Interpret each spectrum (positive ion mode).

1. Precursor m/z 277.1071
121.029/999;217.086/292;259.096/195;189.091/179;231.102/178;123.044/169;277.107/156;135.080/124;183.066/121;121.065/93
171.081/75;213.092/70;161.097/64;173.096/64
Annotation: C15H17O5+; most likely C15H16O5 as [M+H]+. No structure assigned. Confidence 0.91. Retention 5.8 min.
Assigned peaks: 277.107 C15H17O5+ precursor; 231.102 C14H15O3+ loss of CH2O2; 217.086 C13H13O3+ loss of C2H4O2; 213.092 C14H13O2+ loss of CH2O2 + H2O; 189.091 C12H13O2+ loss of C3H4O3; 183.066 C9H11O4+ loss of C6H6O; 173.096 C12H13O+ loss of C3H4O4; 171.081 C12H11O+ loss of C3H6O4; 161.097 C11H13O+ loss of C4H4O4; 135.080 C9H11O+ loss of C6H6O4; 123.044 C7H7O2+ loss of C8H10O3; 121.065 C8H9O+ loss of C7H8O4; 121.029 C7H5O2+ loss of C8H12O3

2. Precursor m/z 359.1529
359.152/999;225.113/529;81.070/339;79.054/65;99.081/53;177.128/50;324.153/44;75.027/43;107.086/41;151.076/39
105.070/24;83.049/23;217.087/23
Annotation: Formula only (level 4): ion C17H27O6S+; adduct uncertain. Retention 5.8 min.
Assigned peaks: 359.152 C17H27O6S+ precursor; 225.113 C12H17O4+ loss of C5H10O2S; 177.128 C12H17O+ loss of C5H10O5S; 151.076 C9H11O2+; 107.086 C8H11+; 105.070 C8H9+; 99.081 C6H11O+; 83.049 C5H7O+; 81.070 C6H9+; 79.054 C6H7+; 75.027 C3H7S+

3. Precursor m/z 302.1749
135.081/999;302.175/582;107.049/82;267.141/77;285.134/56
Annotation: Composition C18H24NO3+; not identified further. Likely class: Benzene and substituted derivatives. Confidence 1.00. Retention 5.9 min.
Assigned peaks: 302.175 C18H24NO3+ precursor; 135.081 C9H11O+ loss of C9H13NO2; 107.049 C7H7O+ loss of C11H17NO2

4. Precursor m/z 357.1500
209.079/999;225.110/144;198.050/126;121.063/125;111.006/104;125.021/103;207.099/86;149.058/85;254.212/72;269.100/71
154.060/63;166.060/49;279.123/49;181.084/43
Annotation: Not annotated. Retention 6.1 min.

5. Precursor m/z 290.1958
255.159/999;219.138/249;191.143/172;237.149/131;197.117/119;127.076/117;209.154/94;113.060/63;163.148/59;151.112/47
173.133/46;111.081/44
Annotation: C14H28NO5+; most likely C14H24O5 as [M+NH4]+. No structure assigned. Confidence 0.99. Retention 6.2 min.
Assigned peaks: 255.159 C14H23O4+ loss of H2O + NH3; 237.149 C14H21O3+ loss of 2 H2O + NH3; 219.138 C14H19O2+ loss of H9NO3; 209.154 C13H21O2+ loss of CH7NO3; 197.117 C11H17O3+ loss of C3H11NO2; 191.143 C13H19O+ loss of CH9NO4; 173.133 C13H17+ loss of CH11NO5; 163.148 C12H19+ loss of C2H9NO5; 151.112 C10H15O+ loss of C4H13NO4; 127.076 C7H11O2+ loss of C7H17NO3; 113.060 C6H9O2+ loss of C8H19NO3; 111.081 C7H11O+ loss of C7H17NO4

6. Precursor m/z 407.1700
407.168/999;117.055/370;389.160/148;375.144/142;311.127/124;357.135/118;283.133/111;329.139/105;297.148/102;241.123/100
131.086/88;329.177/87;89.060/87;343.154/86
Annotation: Unassigned. Retention 6.3 min.

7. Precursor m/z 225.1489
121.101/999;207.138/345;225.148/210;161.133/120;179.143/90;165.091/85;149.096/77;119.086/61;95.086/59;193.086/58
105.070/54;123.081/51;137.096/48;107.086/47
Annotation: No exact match. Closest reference: 2-Methyl-3-methoxy-4-phenylbutyric acid, COC(Cc1ccccc1)C(C)C(=O)O ([M+H]+ 209.1172), shifted by +16.0313 (+CH4). 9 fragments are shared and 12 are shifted. That gives C13H20O3 ([M+H]+). Treat the relationship as a lead only. Retention 6.6 min.
Assigned peaks: 225.148 C13H21O3+ precursor; 207.138 C13H19O2+ loss of H2O; 179.143 C12H19O+ loss of CH2O2; 165.091 C10H13O2+ loss of C3H8O; 161.133 C12H17+ loss of CH2O2 + H2O; 149.096 C10H13O+ loss of C3H8O2; 123.081 C8H11O+ loss of C5H10O2; 121.101 C9H13+ loss of C4H8O3; 119.086 C9H11+ loss of C4H10O3; 107.086 C8H11+ loss of C5H10O3; 105.070 C8H9+ loss of C5H12O3; 95.086 C7H11+ loss of C6H10O3

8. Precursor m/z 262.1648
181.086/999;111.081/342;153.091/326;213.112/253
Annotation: C12H24NO5+; most likely C12H20O5 as [M+NH4]+. No structure assigned. Confidence 0.91. Retention 6.7 min.
Assigned peaks: 213.112 C11H17O4+ loss of CH7NO; 181.086 C10H13O3+ loss of C2H11NO2; 153.091 C9H13O2+ loss of C3H11NO3; 111.081 C7H11O+ loss of C5H13NO4

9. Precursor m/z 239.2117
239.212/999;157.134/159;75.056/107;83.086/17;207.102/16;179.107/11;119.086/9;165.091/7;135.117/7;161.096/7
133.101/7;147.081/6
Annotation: C14H27N2O+; most likely C14H26N2O as [M+H]+. No structure assigned. Confidence 0.93. Retention 6.8 min.
Assigned peaks: 239.212 C14H27N2O+ precursor; 157.134 C8H17N2O+ loss of C6H10; 135.117 C10H15+ loss of C4H12N2O; 119.086 C9H11+ loss of C5H16N2O; 83.086 C6H11+ loss of C8H16N2O; 75.056 C2H7N2O+ loss of C12H20

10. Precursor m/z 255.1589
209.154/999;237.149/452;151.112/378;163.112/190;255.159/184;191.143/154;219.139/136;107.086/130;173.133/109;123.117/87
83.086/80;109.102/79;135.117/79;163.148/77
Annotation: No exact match. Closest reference: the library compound, CC(C(=O)O)=C1CCC2(C)CCC(O)C(C)C2C1=O ([M+H]+ 267.1591), shifted by -12.0000 (-C). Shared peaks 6, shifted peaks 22. Formula C14H22O4, [M+H]+. The formula is firmer than the structure. Retention 7.1 min.
Assigned peaks: 255.159 C14H23O4+ precursor; 237.149 C14H21O3+ loss of H2O; 219.139 C14H19O2+ loss of 2 H2O; 209.154 C13H21O2+ loss of CH2O2; 191.143 C13H19O+ loss of CH2O2 + H2O; 173.133 C13H17+ loss of CH6O4; 163.148 C12H19+ loss of C2H4O4; 163.112 C11H15O+ loss of C3H8O3; 135.117 C10H15+ loss of C4H8O4; 123.117 C9H15+ loss of C5H8O4; 109.102 C8H13+ loss of C6H10O4; 107.086 C8H11+ loss of C6H12O4; 83.086 C6H11+ loss of C8H12O4

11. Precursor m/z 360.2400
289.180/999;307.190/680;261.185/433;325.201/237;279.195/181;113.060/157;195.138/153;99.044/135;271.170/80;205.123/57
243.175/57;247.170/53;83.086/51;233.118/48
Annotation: C18H34NO6+; most likely C18H30O6 as [M+NH4]+. No structure assigned. Confidence 0.99. Retention 7.5 min.
Assigned peaks: 325.201 C18H29O5+ loss of H2O + NH3; 307.190 C18H27O4+ loss of 2 H2O + NH3; 289.180 C18H25O3+ loss of H9NO3; 279.195 C17H27O3+ loss of CH7NO3; 271.170 C18H23O2+ loss of H11NO4; 261.185 C17H25O2+ loss of CH9NO4; 247.170 C16H23O2+ loss of C2H11NO4; 243.175 C17H23O+ loss of CH11NO5; 195.138 C12H19O2+ loss of C6H15NO4; 113.060 C6H9O2+; 99.044 C5H7O2+; 83.086 C6H11+

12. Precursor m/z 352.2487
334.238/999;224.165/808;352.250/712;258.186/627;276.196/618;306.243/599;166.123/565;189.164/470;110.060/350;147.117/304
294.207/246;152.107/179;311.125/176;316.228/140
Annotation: Composition C20H34NO4+; not identified further. Confidence 1.00. Retention 7.7 min.
Assigned peaks: 352.250 C20H34NO4+ precursor; 334.238 C20H32NO3+ loss of H2O; 316.228 C20H30NO2+ loss of 2 H2O; 306.243 C19H32NO2+ loss of CH2O2; 294.207 C17H28NO3+ loss of C3H6O; 276.196 C17H26NO2+ loss of C3H8O2; 258.186 C17H24NO+ loss of C3H10O3; 224.165 C13H22NO2+ loss of C7H12O2; 189.164 C14H21+ loss of C6H13NO4; 166.123 C10H16NO+ loss of C10H18O3; 152.107 C9H14NO+; 147.117 C11H15+; 110.060 C6H8NO+

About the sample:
Source given for the study: environmental samples
MS platform: Q Exactive
Run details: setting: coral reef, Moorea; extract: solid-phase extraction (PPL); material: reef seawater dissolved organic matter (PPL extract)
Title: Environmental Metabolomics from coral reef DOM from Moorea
